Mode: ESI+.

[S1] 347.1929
56.050 10 C3H6N+
70.066 24 C4H8N+
72.081 57 C4H10N+
74.061 23 C3H8NO+
84.045 18 C4H6NO+
84.081 59 C5H10N+
86.097 100 C5H12N+
101.071 15 C4H9N2O+
116.071 10 C5H10NO2+
118.086 15 C5H12NO2+
129.102 81 C6H13N2O+
130.050 11 C5H8NO3+
130.086 21 C6H12NO2+
147.113 38 C6H15N2O2+
155.118 13 C8H15N2O+ (loss of C6H12N2O5)
159.076 13 C6H11N2O3+ (loss of C8H16N2O3)
171.150 13 C9H19N2O+ (loss of C5H8N2O5)
173.128 63 C8H17N2O2+ (loss of C6H10N2O4)
175.119 12 C6H15N4O2+ (loss of C8H12O4)
183.113 15 C9H15N2O2+ (loss of C5H12N2O4)
187.145 18 C9H19N2O2+ (loss of C5H8N2O4)
199.145 12 C10H19N2O2+ (loss of C4H8N2O4)
200.140 27 C9H18N3O2+ (loss of C5H9NO4)
201.123 24 C9H17N2O3+ (loss of C5H10N2O3)
217.082 16 C8H13N2O5+ (loss of C6H14N2O)
231.097 10 C9H15N2O5+ (loss of C5H12N2O)
234.145 16 C9H20N3O4+ (loss of C5H7NO2)
329.181 18
Call: Likely formula C14H26N4O6 ([M+H]+, ion C14H27N4O6+). Likely class: Polypeptides. tR 0.5 min.

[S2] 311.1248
70.066 25
72.081 14
74.061 7
84.045 38 C4H6NO+
84.081 29
86.097 10
110.072 8
116.070 8
118.086 21
119.049 12 C8H7O+ (loss of C6H12N2O5)
120.081 20
123.044 14 C7H7O2+ (loss of C7H12N2O4)
123.092 8
128.081 6
129.102 20
130.050 7 C5H8NO3+ (loss of C9H11NO3)
136.076 100 C8H10NO+ (loss of C6H9NO5)
137.079 9
137.108 6
147.044 11 C9H7O2+ (loss of C5H12N2O4)
147.113 10
165.055 80 C9H9O3+ (loss of C5H10N2O3)
182.081 69 C9H12NO3+ (loss of C5H7NO3)
194.140 9
202.086 11 C12H12NO2+ (loss of C2H7NO4)
212.090 15
247.109 6
251.137 7
Call: Formula C14H18N2O6, ion [M+H]+. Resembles Glutamyltyrosine (NC(CCC(O)=NC(Cc1ccc(O)cc1)C(=O)O)C(=O)O) but not peak for peak; possibly an isomer. The spectrum does not separate it from alpha-Glutamyl-Tyrosine (NC(CCC(=O)O)C(=O)NC(Cc1ccc(O)cc1)C(=O)O). Belongs to Organic acids and derivatives > Carboxylic acids and derivatives. tR 0.5 min.

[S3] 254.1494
55.055 6 C4H7+ (loss of C8H13N3O3)
70.066 15 C4H8N+ (loss of C8H12N2O3)
72.082 7 C4H10N+ (loss of C8H10N2O3)
84.081 14 C5H10N+ (loss of C7H10N2O3)
86.097 6 C5H12N+ (loss of C7H8N2O3)
96.069 8
101.060 6 C5H9O2+ (loss of C7H11N3O)
109.076 50 C6H9N2+ (loss of C6H11NO3)
110.072 11 C5H8N3+ (loss of C7H12O3)
123.092 23 C7H11N2+ (loss of C5H9NO3)
124.087 16 C6H10N3+ (loss of C6H10O3)
126.103 19 C6H12N3+ (loss of C6H8O3)
129.102 6 C6H13N2O+ (loss of C6H7NO2)
136.075 8 C8H10NO+ (loss of C4H10N2O2)
153.066 9 C7H9N2O2+ (loss of C5H11NO)
153.102 8 C8H13N2O+ (loss of C4H7NO2)
156.077 7 C6H10N3O2+ (loss of C6H10O)
170.092 34 C7H12N3O2+ (loss of C5H8O)
190.777 4
194.081 4 C10H12NO3+ (loss of C2H8N2)
195.113 21 C10H15N2O2+ (loss of C2H5NO)
196.096 8 C10H14NO3+ (loss of C2H6N2)
208.062 4
208.145 7 C11H18N3O+ (loss of CH2O2)
209.129 7 C11H17N2O2+ (loss of CH3NO)
210.160 8 C11H20N3O+ (loss of CO2)
236.141 6
254.149 100 C12H20N3O3+ precursor
Call: Likely formula C12H19N3O3 ([M+H]+, ion C12H20N3O3+). Likely class: Carboxylic acids and derivatives. tR 0.6 min.
Structure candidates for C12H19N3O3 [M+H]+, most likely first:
CCCCC(=O)NC(Cc1cncn1C)C(=O)O (in silico) 0.20
CC(C)CC(=O)NC(Cc1cncn1C)C(=O)O (in silico) 0.04
CC(=O)CC(C)NC(Cc1cncn1C)C(=O)O 0.03
other 0.73

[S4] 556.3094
70.066 56 C4H8N+
72.081 9 C4H10N+
86.097 12 C5H12N+
133.060 8 C4H9N2O3+
200.139 59 C9H18N3O2+
227.113 8 C8H19O7+
228.134 32 C10H18N3O3+
230.114 100 C9H16N3O4+
239.163 8
268.169 8 C18H22NO+
295.276 7 C18H35N2O+
327.202 13
366.804 8
Call: Likely formula C24H41N7O8 ([M+H]+, ion C24H42N7O8+). tR 2.2 min.
Structure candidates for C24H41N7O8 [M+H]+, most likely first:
CCC(C)C(NC(=O)C(N)CC(N)=O)C(=O)NC(C(=O)N1CCCC1C(=O)NC(CC(N)=O)C(=O)O)C(C)C (in silico) 0.12
CC(C)CC(NC(=O)C(N)CC(N)=O)C(=O)NC(C(=O)N1CCCC1C(=O)NC(CC(N)=O)C(=O)O)C(C)C (in silico) 0.03
other 0.85

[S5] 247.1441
55.055 2 C4H7+ (loss of C10H12N2O2)
70.066 13 C4H8N+ (loss of C10H11NO2)
72.081 4 C4H10N+ (loss of C10H9NO2)
84.081 4 C5H10N+ (loss of C9H9NO2)
86.097 6 C5H12N+ (loss of C9H7NO2)
101.060 3 C5H9O2+ (loss of C9H10N2)
120.081 10 C8H10N+ (loss of C6H9NO2)
129.102 4 C6H13N2O+ (loss of C8H6O)
130.065 9 C9H8N+ (loss of C5H11NO2)
147.092 12 C9H11N2+ (loss of C5H8O2)
147.113 3 C6H15N2O2+ (loss of C8H4)
247.144 100 C14H19N2O2+ precursor
Call: Best ion formula, uncertain: C14H19N2O2+. tR 2.4 min.

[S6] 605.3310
70.066 100 C4H8N+
72.081 46 C4H10N+
86.097 15 C5H12N+
133.829 8
197.093 12 C9H13N2O3+
214.118 62 C9H16N3O3+
279.134 94 C14H19N2O4+
280.137 10
Call: Ion formula C29H45N6O8+; adduct and structure open. Likely class: Polypeptides. tR 3.0 min.

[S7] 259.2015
56.966 5
86.097 100 C5H12N+ (loss of C8H15NO3)
91.055 15 C7H7+ (loss of C6H20N2O3)
120.081 9 C8H10N+ (loss of C5H17NO3)
144.102 8 C7H14NO2+ (loss of C6H13NO)
146.117 40 C7H16NO2+ (loss of C6H11NO)
162.092 6
231.149 12
259.203 5 C13H27N2O3+ precursor
Call: Likely formula C13H26N2O3 ([M+H]+, ion C13H27N2O3+). Likely class: Carboxylic acids and derivatives. tR 3.1 min.
Structure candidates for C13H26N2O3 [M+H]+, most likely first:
Leu-leu-ome, COC(=O)C(CC(C)C)NC(=O)C(N)CC(C)C 0.10
other 0.90

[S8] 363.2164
70.066 6
81.070 4 C6H9+
85.065 7 C5H9O+
86.097 7
93.070 4 C7H9+
119.086 4 C9H11+
145.101 5 C11H13+
161.096 5 C11H13O+
183.117 5 C14H15+ (loss of C7H16O5)
199.148 4 C15H19+ (loss of C6H12O5)
201.128 5 C14H17O+ (loss of C7H14O4)
223.148 5
227.143 4 C16H19O+ (loss of C5H12O4)
247.131 8
261.148 18 C16H21O3+ (loss of C5H10O2)
262.156 6
267.175 8 C19H23O+ (loss of C2H8O4)
285.186 8 C19H25O2+ (loss of C2H6O3)
287.165 13 C18H23O3+ (loss of C3H8O2)
327.195 7 C21H27O3+ (loss of 2 H2O)
345.205 100 C21H29O4+ (loss of H2O)
346.208 11
363.216 41 C21H31O5+ precursor
Call: Likely formula C21H30O5 ([M+H]+, ion C21H31O5+). tR 3.2 min.
Structure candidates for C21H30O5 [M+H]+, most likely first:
Poststerone, CC(=O)C1CCC2(O)C3=CC(=O)C4CC(O)C(O)CC4(C)C3CCC12C 0.19
other 0.81

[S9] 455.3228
55.950 5
70.066 90 C4H8N+
86.097 37 C5H12N+
199.181 7 C11H23N2O+
229.155 100 C11H21N2O3+
230.158 7
405.140 8
438.452 7
Call: Likely formula C23H42N4O5 ([M+H]+, ion C23H43N4O5+). Likely class: Polypeptides. tR 3.3 min.

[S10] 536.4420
70.066 12 C4H8N+
72.081 28 C4H10N+
86.097 13 C5H12N+
118.150 7
311.174 7
336.219 7
350.674 7
445.715 7
448.344 49 C27H46NO4+ (loss of C4H12N2)
459.665 7
519.413 32
536.443 100 C31H58N3O4+ precursor
Call: Likely formula C31H57N3O4 ([M+H]+, ion C31H58N3O4+). Likely class: Steroids and steroid derivatives. tR 3.3 min.
Structure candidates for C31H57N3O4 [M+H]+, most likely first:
CC(CCC(=O)NCCCNCCCCN)C1CCC2C3C(O)C(O)C4CC(O)CCC4(C)C3CCC12C (in silico) 0.16
Spermidine-CA, CC(CCC(=O)NCCCNCCCCN)C1CCC2C3C(O)CC4CC(O)CCC4(C)C3CC(O)C12C (in silico) 0.03
other 0.81

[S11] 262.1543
70.066 16 C4H8N+ (loss of C10H12N2O2)
81.071 5 C6H9+ (loss of C8H11N3O2)
86.097 9 C5H12N+ (loss of C9H8N2O2)
99.044 6 C5H7O2+ (loss of C9H13N3)
120.081 11 C8H10N+ (loss of C6H10N2O2)
147.044 8 C9H7O2+ (loss of C5H13N3)
147.079 14 C8H9N3+•
148.087 30 C8H10N3+ (loss of C6H10O2)
165.055 12
166.059 6
216.149 48 C13H18N3+ (loss of CH2O2)
217.155 5
242.095 7
245.118 6
262.155 100 C14H20N3O2+ precursor
Call: Likely formula C14H19N3O2 ([M+H]+, ion C14H20N3O2+). Likely class: Carboxylic acids and derivatives. tR 3.4 min.

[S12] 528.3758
70.066 11 C4H8N+
72.081 31 C4H10N+
81.070 6 C6H9+
86.097 100 C5H12N+
132.102 8 C6H14NO2+
143.118 18 C7H15N2O+
171.113 26 C8H15N2O2+
199.181 51 C11H23N2O+
227.175 77 C12H23N2O2+
284.196 9
326.243 18 C17H32N3O3+
393.241 9
Call: Likely formula C26H49N5O6 ([M+H]+, ion C26H50N5O6+). tR 3.5 min.

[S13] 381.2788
67.055 5 C5H7+
95.086 6 C7H11+
119.085 5 C9H11+
121.101 8 C9H13+
135.117 6 C10H15+
145.101 5 C11H13+
149.132 4 C11H17+
155.085 7 C12H11+
157.101 100 C12H13+
158.104 4
159.117 19 C12H15+
171.117 10 C13H15+
173.133 5 C13H17+
183.117 12 C14H15+ (loss of C12H22O2)
195.117 6 C15H15+ (loss of C11H22O2)
197.132 11 C15H17+ (loss of C11H20O2)
209.132 11 C16H17+ (loss of C10H20O2)
211.148 7 C16H19+ (loss of C10H18O2)
221.132 8 C17H17+ (loss of C9H20O2)
223.148 9 C17H19+ (loss of C9H18O2)
237.165 6 C18H21+ (loss of C8H16O2)
249.163 6 C19H21+ (loss of C7H16O2)
251.179 5 C19H23+ (loss of C7H14O2)
345.258 4 C26H33+ (loss of 2 H2O)
363.229 4
363.269 6 C26H35O+ (loss of H2O)
381.283 25 C26H37O2+ precursor
Call: Best ion formula, uncertain: C26H37O2+. tR 3.7 min.

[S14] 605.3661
70.066 6 C4H8N+
72.081 21 C4H10N+
86.097 50 C5H12N+
120.081 32 C8H10N+
127.087 9 C6H11N2O+
140.068 60 C5H8N4O+•
141.072 9
141.103 9 C7H13N2O+
169.097 8 C8H13N2O2+
186.124 100 C8H16N3O2+
187.126 8
214.119 90 C9H16N3O3+
233.164 7
240.204 7
247.840 6
261.160 9 C15H21N2O2+
268.904 6
279.169 11 C13H21N5O2+•
327.202 26 C15H27N4O4+
446.981 8
577.852 7
Call: Likely formula C30H48N6O7 ([M+H]+, ion C30H49N6O7+). tR 3.7 min.

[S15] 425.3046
69.071 22 C5H9+
73.969 11
81.070 35 C6H9+
93.070 18 C7H9+
95.086 31 C7H11+
107.086 31 C8H11+
109.101 41 C8H13+
119.086 26 C9H11+
121.101 32 C9H13+
123.117 15 C9H15+
133.100 18 C10H13+
135.116 16
145.102 15
147.116 25
149.133 23 C11H17+
157.101 24 C12H13+
159.116 18 C12H15+
163.148 17 C12H19+
173.096 15 C12H13O+
183.117 23 C14H15+
197.131 16
209.133 18 C16H17+
241.158 16 C17H21O+ (loss of C11H20O2)
355.263 26 C24H35O2+ (loss of C4H6O)
371.260 19
379.266 15
407.296 28 C28H39O2+ (loss of H2O)
425.303 100 C28H41O3+ precursor
Call: Ion formula C28H41O3+; adduct and structure open. tR 4.4 min.

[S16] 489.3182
65.038 2 C5H5+
80.948 7
95.086 3 C7H11+
99.080 2 C6H11O+
107.086 2 C8H11+
109.102 3 C8H13+
121.101 2 C9H13+
133.101 2 C10H13+
195.814 2
238.020 2
371.795 2
471.309 14 C27H44NaO5+ (loss of H2O)
472.311 4
481.351 2
489.318 100 C27H46NaO6+ precursor
Call: Likely formula C27H46O6 ([M+Na]+, ion C27H46NaO6+). tR 4.4 min.

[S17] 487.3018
69.042 1
81.070 1 C6H9+
84.006 1
95.086 1 C7H11+
107.085 1 C8H11+
109.101 2 C8H13+
111.081 1 C7H11O+
121.101 2 C9H13+
133.101 1 C10H13+
144.891 1
159.117 2 C12H15+
189.126 1
411.216 1
425.302 2 C26H42NaO3+ (loss of CH2O3)
443.316 1
451.281 3
465.253 2
469.292 16 C27H42NaO5+ (loss of H2O)
470.294 3
487.301 100 C27H44NaO6+ precursor
Call: Likely formula C27H44O6 ([M+Na]+, ion C27H44NaO6+). Likely class: Steroids and steroid derivatives. tR 4.5 min.
Structure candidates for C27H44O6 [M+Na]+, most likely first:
Ecdysone, CC(C(O)CCC(C)(C)O)C1CCC2(O)C3=CC(=O)C4CC(O)C(O)CC4(C)C3CCC12C 0.37
CC(C)(O)CCCC(C)(O)C1CCC2(O)C3=CC(=O)C4CC(O)C(O)CC4(C)C3CCC12C 0.04
other 0.59

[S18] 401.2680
81.070 28 C6H9+
93.070 23 C7H9+
95.086 29 C7H11+
105.070 19 C8H9+
107.086 47 C8H11+
109.101 29 C8H13+
119.086 29 C9H11+
121.101 32 C9H13+
133.101 16 C10H13+
135.117 41 C10H15+
145.101 22 C11H13+
147.117 14 C11H15+
157.101 19 C12H13+
159.116 31 C12H15+
161.132 26 C12H17+
171.117 16 C13H15+
173.132 16 C13H17+
183.117 19 C14H15+
197.132 15 C15H17+
199.148 14 C15H19+
203.143 17 C14H19O+ (loss of C11H18O3)
219.137 25 C14H19O2+ (loss of C11H18O2)
337.251 16 C24H33O+ (loss of CH2O2 + H2O)
341.246 16 C23H33O2+ (loss of C2H4O2)
355.261 27
365.248 40 C25H33O2+ (loss of 2 H2O)
383.259 57 C25H35O3+ (loss of H2O)
401.268 100 C25H37O4+ precursor
Call: Ion formula C25H37O4+; adduct and structure open. tR 4.8 min.

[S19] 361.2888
51.971 5
69.070 8 C5H9+
95.086 8 C7H11+
121.102 6 C9H13+
137.827 5
157.101 16 C12H13+
195.117 9 C15H15+ (loss of C12H22)
209.133 6 C16H17+ (loss of C11H20)
221.132 36 C17H17+ (loss of C10H20)
222.137 6
223.148 11 C17H19+ (loss of C10H18)
249.163 18 C19H21+ (loss of C8H16)
279.211 7 C21H27+ (loss of C6H10)
346.263 7
361.288 100 C27H37+ precursor
Call: Best ion formula, uncertain: C27H37+. tR 4.8 min.

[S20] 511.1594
137.060 33 C8H9O2+
315.050 11 C16H11O7+ (loss of C11H16O3)
331.081 100 C17H15O7+ (loss of C10H12O3)
332.083 8
Call: Likely formula C27H26O10 ([M+H]+, ion C27H27O10+). Likely class: Flavonoids. tR 4.9 min.
Structure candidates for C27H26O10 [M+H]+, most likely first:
COc1cc(CC(CO)Oc2c(OC)cc(-c3cc(=O)c4c(O)cc(O)cc4o3)cc2OC)ccc1O 0.16
other 0.84

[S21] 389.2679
81.070 6 C6H9+
93.070 4 C7H9+
95.086 8 C7H11+
105.070 9 C8H9+
107.086 7 C8H11+
109.101 5 C8H13+
119.086 6 C9H11+
121.101 9 C9H13+
131.086 3 C10H11+
133.101 6 C10H13+
135.117 7 C10H15+
145.101 5 C11H13+
147.117 25 C11H15+
149.133 4 C11H17+
157.101 5 C12H13+
159.117 6 C12H15+
163.111 5 C11H15O+
165.127 12
175.112 9 C12H15O+
177.128 5 C12H17O+
181.122 7 C11H17O2+
193.122 46 C12H17O2+ (loss of C12H20O2)
195.137 6
277.179 5
335.237 11 C24H31O+ (loss of 3 H2O)
353.247 21 C24H33O2+ (loss of 2 H2O)
371.258 23 C24H35O3+ (loss of H2O)
389.268 100 C24H37O4+ precursor
Call: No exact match. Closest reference: Deoxycholic acid, CC(CCC(=O)O)C1CCC2C3CCC4CC(O)CCC4(C)C3CC(O)C12C ([M+H-H2O]+ 375.2894), shifted by +13.9793 (+O -H2). That gives C24H37O4+. The formula is firmer than the structure. tR 5.0 min.

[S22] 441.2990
69.071 8 C5H9+
81.070 14 C6H9+
93.070 10 C7H9+
95.086 17 C7H11+
97.102 17 C7H13+
107.086 24 C8H11+
109.101 24 C8H13+
119.086 8 C9H11+
121.101 10 C9H13+
133.101 8 C10H13+
145.101 12 C11H13+
149.096 11 C10H13O+
149.132 8 C11H17+
157.101 10 C12H13+
159.117 11 C12H15+
171.117 8 C13H15+
173.095 11 C12H13O+
185.133 8 C14H17+
197.132 13 C15H17+
279.174 9 C20H23O+ (loss of C8H18O3)
297.185 23 C20H25O2+ (loss of C8H16O2)
299.199 14
315.195 10 C20H27O3+ (loss of C8H14O)
395.294 28 C27H39O2+ (loss of CH2O2)
405.277 11 C28H37O2+ (loss of 2 H2O)
423.288 58 C28H39O3+ (loss of H2O)
424.290 9
441.300 100 C28H41O4+ precursor
Call: Ion formula C28H41O4+; adduct and structure open. tR 5.0 min.

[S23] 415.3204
69.071 14
81.070 32 C6H9+
83.086 13 C6H11+
93.070 13 C7H9+
95.086 45 C7H11+
97.102 11 C7H13+
105.070 20 C8H9+
107.086 24 C8H11+
109.102 32 C8H13+
119.086 38 C9H11+
121.101 23 C9H13+
123.117 15 C9H15+
133.101 21 C10H13+
145.101 23 C11H13+
147.116 24 C11H15+
149.133 12 C11H17+
159.117 31 C12H15+
161.132 36 C12H17+
163.149 13 C12H19+
173.133 21 C13H17+
175.148 16 C13H19+
199.149 12 C15H19+
255.213 13
271.206 12
287.200 44 C19H27O2+ (loss of C8H16O)
379.300 12 C27H39O+ (loss of 2 H2O)
397.311 100 C27H41O2+ (loss of H2O)
415.326 65
Call: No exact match. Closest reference: Muricholic acid, CC(CCC(=O)O)C1CCC2C3C(O)C(O)C4CC(O)CCC4(C)C3CCC12C ([M+H-2H2O]+ 373.2737), shifted by +42.0470 (+C3H6). That gives C27H43O3+. The scaffold is a hypothesis. tR 5.5 min.

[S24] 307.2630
57.071 6 C4H9+
60.953 5
67.080 5
69.071 8 C5H9+
81.071 10 C6H9+
93.070 8 C7H9+
97.065 10 C6H9O+
121.102 7 C9H13+ (loss of C11H22O2)
135.080 15 C9H11O+ (loss of C11H24O)
135.116 7 C10H15+ (loss of C10H20O2)
149.096 11 C10H13O+ (loss of C10H22O)
153.091 10 C9H13O2+ (loss of C11H22)
159.118 8 C12H15+ (loss of C8H20O2)
162.210 7
165.806 7
177.127 15 C12H17O+ (loss of C8H18O)
286.316 7
289.253 100 C20H33O+ (loss of H2O)
290.257 12
307.263 54 C20H35O2+ precursor
Call: Likely formula C20H34O2 ([M+H]+, ion C20H35O2+). tR 7.0 min.

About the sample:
Sample origin: Rattus norvegicus
MS platform: Q Exactive
Method: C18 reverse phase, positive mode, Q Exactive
Strain: Sprague Dawley
Sleep: sleep deprivation
Extract: methanol-water methanol-water (1:1)
Material: feces
Latitude and longitude as deposited: 42.06 N, 87.67 W
Time: time point 4
Treatment: control diet
Project: ONR Primary - Stool and Plasma
Keywords: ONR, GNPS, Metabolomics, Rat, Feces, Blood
